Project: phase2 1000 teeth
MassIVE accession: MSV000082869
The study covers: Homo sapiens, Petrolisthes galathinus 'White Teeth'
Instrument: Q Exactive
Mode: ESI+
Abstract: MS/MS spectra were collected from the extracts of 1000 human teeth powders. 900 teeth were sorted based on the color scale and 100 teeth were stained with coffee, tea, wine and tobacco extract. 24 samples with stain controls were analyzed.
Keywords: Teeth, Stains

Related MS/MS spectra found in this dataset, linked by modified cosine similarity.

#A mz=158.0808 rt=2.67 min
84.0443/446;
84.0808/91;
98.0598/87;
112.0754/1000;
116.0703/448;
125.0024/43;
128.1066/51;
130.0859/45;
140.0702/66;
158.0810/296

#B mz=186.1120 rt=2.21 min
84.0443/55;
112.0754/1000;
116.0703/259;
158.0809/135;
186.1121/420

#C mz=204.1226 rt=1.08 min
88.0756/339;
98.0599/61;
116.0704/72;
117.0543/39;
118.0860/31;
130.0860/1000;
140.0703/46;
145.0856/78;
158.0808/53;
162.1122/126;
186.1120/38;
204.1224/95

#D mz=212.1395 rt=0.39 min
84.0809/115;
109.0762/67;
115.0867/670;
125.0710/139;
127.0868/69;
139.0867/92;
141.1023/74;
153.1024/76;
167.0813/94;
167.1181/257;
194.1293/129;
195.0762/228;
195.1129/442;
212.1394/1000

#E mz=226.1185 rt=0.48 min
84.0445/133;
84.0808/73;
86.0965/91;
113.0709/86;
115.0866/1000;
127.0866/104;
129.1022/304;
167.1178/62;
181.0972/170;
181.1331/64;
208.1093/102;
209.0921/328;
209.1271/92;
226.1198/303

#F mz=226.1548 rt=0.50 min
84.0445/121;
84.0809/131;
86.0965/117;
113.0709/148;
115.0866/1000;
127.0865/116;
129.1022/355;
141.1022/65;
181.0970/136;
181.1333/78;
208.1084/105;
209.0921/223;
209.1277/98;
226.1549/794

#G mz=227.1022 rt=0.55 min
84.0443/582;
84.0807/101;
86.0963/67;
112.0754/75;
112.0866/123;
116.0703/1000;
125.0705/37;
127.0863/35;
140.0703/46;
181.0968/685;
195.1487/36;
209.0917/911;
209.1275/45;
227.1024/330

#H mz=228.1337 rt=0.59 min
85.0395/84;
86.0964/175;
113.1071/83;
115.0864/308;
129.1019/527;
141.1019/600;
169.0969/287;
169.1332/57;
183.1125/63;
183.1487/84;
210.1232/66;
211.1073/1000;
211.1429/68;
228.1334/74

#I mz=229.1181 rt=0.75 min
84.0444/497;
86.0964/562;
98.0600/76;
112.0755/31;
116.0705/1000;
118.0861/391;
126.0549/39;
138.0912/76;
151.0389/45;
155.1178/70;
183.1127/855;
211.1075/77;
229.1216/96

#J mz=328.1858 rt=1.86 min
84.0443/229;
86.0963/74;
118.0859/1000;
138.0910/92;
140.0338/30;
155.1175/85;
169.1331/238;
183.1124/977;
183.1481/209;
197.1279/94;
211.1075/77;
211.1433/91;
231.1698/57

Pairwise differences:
I = A +C3H5NO (71.0372)
I = G +H2 (2.0159)
J = I +C5H9NO (99.0677)
B = A +C2H4 (28.0312)
G = E +O -HN (0.9837)
C = B +H2O (18.0105)
H = E +H2 (2.0152)
E = D +O -H2 (13.9790)
F = D +CH2 (14.0153)

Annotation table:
I: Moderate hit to Pyroglutamylvaline, CC(C)C(NC(=O)C1CCC(=O)N1)C(=O)O; C10H16N2O4 as [M+H]+. The formula is firmer than the structure. Compound class: Organic acids and derivatives / Carboxylic acids and derivatives.
A: The ion is C7H12NO3+. Class: Carboxylic acids and derivatives.
G: The ion is C10H15N2O4+. Class: Carboxylic acids and derivatives. May be an in-source fragment.
J: Propagated from I (+C5H9NO): C15H25N3O5 as [M+H]+. Probably a valine-size residue added; the site is not known.
B: Assigned ions: 158.0809 C7H12NO3+, 116.0703 C5H10NO2+, 112.0754 C6H10NO+, 84.0443 C4H6NO+. The ion is C9H16NO3+. Estimated probability 1.00.
E: Main product ions: 209.0921 C10H13N2O3+, 115.0866 C5H11N2O+. Ion C10H16N3O3+, likely [M+H]+ of C10H15N3O3; structure open. Class: Carboxylic acids and derivatives. Estimated probability 0.81.
C: The ion is C9H18NO4+. Class: Carboxylic acids and derivatives.
H: The ion is C10H18N3O3+.
D: The ion is C10H18N3O2+.
F: Ion C11H20N3O2+, likely [M+H]+ of C11H19N3O2; structure open. Estimated probability 0.74.
